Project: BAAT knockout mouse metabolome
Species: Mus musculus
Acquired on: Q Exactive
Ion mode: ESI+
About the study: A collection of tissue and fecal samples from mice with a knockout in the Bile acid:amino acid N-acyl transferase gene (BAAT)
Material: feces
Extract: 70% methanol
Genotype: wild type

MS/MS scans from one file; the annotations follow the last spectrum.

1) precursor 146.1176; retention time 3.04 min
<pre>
69.0698=43 = C5H9+ loss of C2H7NO2
72.0806=33
86.0963=999 = C5H12N+ loss of C2H4O2
118.0648=125
</pre>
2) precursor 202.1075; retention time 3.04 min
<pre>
69.0334=101 = C4H5O+
69.0697=60
70.0651=999 = C4H8N+
87.0439=128 = C4H7O2+
111.0439=68
112.0758=136 = C6H10NO+ loss of C3H6O3
113.0591=78
114.0551=376 = C5H8NO2+ loss of C4H8O2
116.0705=810 = C5H10NO2+ loss of C4H6O2
124.0748=59 = C7H10NO+ loss of C2H6O3
138.0907=223 = C8H12NO+ loss of CH2O2 + H2O
142.0860=59 = C7H12NO2+ loss of C2H4O2
146.0599=66
156.0809=57
156.1019=377 = C8H14NO2+ loss of CH2O2
156.1381=70
184.0966=354 = C9H14NO3+ loss of H2O
202.1069=432 = precursor
</pre>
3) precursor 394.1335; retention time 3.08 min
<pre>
60.0445=260 = C2H6NO+
70.0650=257 = C4H8N+
84.0806=522 = C5H10N+
122.0600=352 = C7H8NO+
123.0439=243 = C7H7O2+
134.0598=346 = C8H8NO+
136.0395=325 = C7H6NO2+
150.0547=493 = C8H8NO2+
151.0387=588 = C8H7O3+
178.0495=498 = C9H8NO3+
179.0337=999 = C9H7O4+
182.0448=386 = C8H8NO4+
196.0607=416 = C9H10NO4+
238.0710=409
256.0813=232 = C11H14NO6+
316.1015=519 = C13H18NO8+ loss of C2H6O3
358.1133=466 = C15H20NO9+ loss of 2 H2O
376.1235=594 = C15H22NO10+ loss of H2O
</pre>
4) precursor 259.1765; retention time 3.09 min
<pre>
55.0544=115 = C4H7+
72.0807=356 = C4H10N+
82.0651=76 = C5H8N+
84.0807=159 = C5H10N+
98.0599=27 = C5H8NO+
100.0756=233 = C5H10NO+
101.0595=92 = C5H9O2+
118.0861=70 = C5H12NO2+
130.0863=59 = C6H12NO2+
142.0977=54 = C6H12N3O+
153.1386=64 = C9H17N2+
154.1225=477 = C9H16NO+
160.1079=529 = C6H14N3O2+ loss of C5H9NO
199.1435=61 = C10H19N2O2+ loss of CH4N2O
200.1279=545 = C10H18NO3+ loss of CH5N3
203.1275=27
242.1503=37 = C11H20N3O3+ loss of NH3
259.1760=999 = precursor
</pre>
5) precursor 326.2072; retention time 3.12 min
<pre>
70.0651=999 = C4H8N+
84.0806=49 = C5H10N+
86.0963=125 = C5H12N+
110.0711=38
114.0910=40 = C6H12NO+
116.0706=118 = C5H10NO2+
166.0609=39
183.1491=51 = C10H19N2O+
211.1438=172 = C11H19N2O2+
213.1232=375 = C10H17N2O3+
233.0362=128
246.0440=108
260.0225=56
261.0309=62
264.0005=39
279.9956=67
308.0271=139
326.2070=230 = precursor
</pre>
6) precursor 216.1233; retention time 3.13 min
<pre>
57.0700=75 = C4H9+
67.0542=391 = C5H7+
70.0651=127 = C4H8N+
71.0490=70 = C4H7O+
85.0647=190 = C5H9O+
86.0599=120 = C4H8NO+
95.0490=125 = C6H7O+
104.0706=62 = C4H10NO2+
113.0596=999 = C6H9O2+
114.0547=47 = C5H8NO2+
130.0610=44
170.0805=32
198.0764=150
198.1122=40 = C10H16NO3+ loss of H2O
216.1228=81 = precursor
</pre>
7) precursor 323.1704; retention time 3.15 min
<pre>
56.0498=44 = C3H6N+
58.0653=90 = C3H8N+
60.0558=350
70.0650=125 = C4H8N+
72.0806=93 = C4H10N+
84.0807=193 = C5H10N+
95.0490=51 = C6H7O+
111.0442=57 = C6H7O2+
120.0440=71 = C7H6NO+
120.0811=51 = C8H10N+
127.0863=99 = C6H11N2O+
141.0654=116 = C6H9N2O2+
144.0812=54 = C10H10N+
150.0545=53 = C8H8NO2+
232.1068=103 = C12H14N3O2+ loss of C3H9NO2
260.1032=191 = C13H14N3O3+ loss of C2H9NO
264.1337=56 = C13H18N3O3+ loss of C2H5NO
278.1132=999 = C13H16N3O4+ loss of C2H7N
</pre>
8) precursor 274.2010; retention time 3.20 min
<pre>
70.0651=108 = C4H8N+
72.0807=83 = C4H10N+
79.0541=37 = C6H7+
81.0697=34 = C6H9+
86.0964=101 = C5H12N+
95.0852=34 = C7H11+
96.0805=37 = C6H10N+
115.0863=46
121.0280=50 = C7H5O2+
121.0645=46 = C8H9O+
132.1017=39 = C6H14NO2+
143.0814=53
194.1897=83 = C13H24N+ loss of CH4O4
196.1696=133 = C12H22NO+ loss of C2H6O3
220.1690=89 = C14H22NO+ loss of 3 H2O
238.1793=119 = C14H24NO2+ loss of 2 H2O
256.1901=256 = C14H26NO3+ loss of H2O
274.2008=999 = precursor
</pre>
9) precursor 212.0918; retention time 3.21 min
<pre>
70.0650=406 = C4H8N+
114.0548=208 = C5H8NO2+ loss of C5H6O2
116.0703=84 = C5H10NO2+ loss of C5H4O2
138.0908=52 = C8H12NO+ loss of C2H2O3
166.0608=53
184.0966=999 = C9H14NO3+ loss of CO
194.0802=37
212.0913=641 = precursor
</pre>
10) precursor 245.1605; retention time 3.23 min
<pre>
70.0650=36
84.0806=32
86.0962=108 = C5H12N+
114.0660=999 = C4H8N3O+
132.1018=56 = C6H14NO2+
245.1607=288 = precursor
</pre>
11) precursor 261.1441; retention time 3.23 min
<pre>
56.0496=44 = C3H6N+
69.0697=59
84.0443=668 = C4H6NO+
86.0963=999 = C5H12N+
118.0649=33
130.0497=123 = C5H8NO3+
132.1017=478 = C6H14NO2+
146.0601=78
170.0594=40
188.0704=103
198.1121=115 = C10H16NO3+ loss of CH5NO2
244.1181=107 = C11H18NO5+ loss of NH3
261.1448=201 = precursor
</pre>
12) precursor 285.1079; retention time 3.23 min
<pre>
70.0650=40
80.0491=30
82.0650=58 = C5H8N+
84.0806=344 = C5H10N+
130.0863=68 = C6H12NO2+
134.0963=999 = C9H12N+
178.0860=61 = C10H12NO2+
197.1282=353 = C10H17N2O2+ loss of C2O4
239.1021=58 = C11H15N2O4+ loss of CH2O2
285.1057=36 = precursor
</pre>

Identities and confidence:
1 (146.1176): The ion is C7H16NO2+.
2 (202.1075): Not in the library, but it fragments like 3-hydroxypentanoyl proline (CCC(O)CC(=O)N1CCCC1C(=O)O) offset by -14.0157 = -CH2. That gives C9H15NO4 ([M+H]+). Reads as one CH2 fewer (demethylated form or lower homolog). The formula is firmer than the structure.
3 (394.1335): The ion is C15H24NO11+.
4 (259.1765): Likely formula C11H22N4O3 ([M+H]+, ion C11H23N4O3+). Likely class: Carboxylic acids and derivatives. (p = 0.98).
Possible structures for C11H22N4O3 [M+H]+ (probability): CC(C)C(NC(=O)CCCCNC(=N)N)C(=O)O (in silico) (18%); 5-[5-(diaminomethylideneamino)pentanoylamino]pentanoic acid, NC(N)=NCCCCC(=O)NCCCCC(=O)O (4%); none of these (78%)
5 (326.2072): The ion is C16H28N3O4+. Likely class: Polypeptides. (p = 1.00)
6 (216.1233): Likely formula C10H17NO4 ([M+H]+, ion C10H18NO4+). (p = 0.97).
Possible structures for C10H17NO4 [M+H]+ (probability): Fuscoatramide, CC(=CC(=O)NCCCC(=O)O)CCO (27%); none of these (73%)
7 (323.1704): The ion is C15H23N4O4+.
8 (274.2010): Likely formula C14H27NO4 ([M+H]+, ion C14H28NO4+). (p = 0.84)
9 (212.0918): The ion is C10H14NO4+. (p = 0.99)
10 (245.1605): Likely formula C10H20N4O3 ([M+H]+, ion C10H21N4O3+). Likely class: Carboxylic acids and derivatives. (p = 0.99).
Possible structures for C10H20N4O3 [M+H]+ (probability): CCC(C)C(NC(=O)CN(C)C(=N)N)C(=O)O (11%); CC(C)CC(NC(=O)CN(C)C(=N)N)C(=O)O (10%); none of these (79%)
11 (261.1441): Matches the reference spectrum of gamma-Glutamylleucine. Formula C11H20N2O5, ion [M+H]+, structure CC(C)CC(NC(=O)CCC(N)C(=O)O)C(=O)O. Stereochemistry is not determined.
12 (285.1079): Formula only (level 4): C12H16N2O6, [M+H]+.
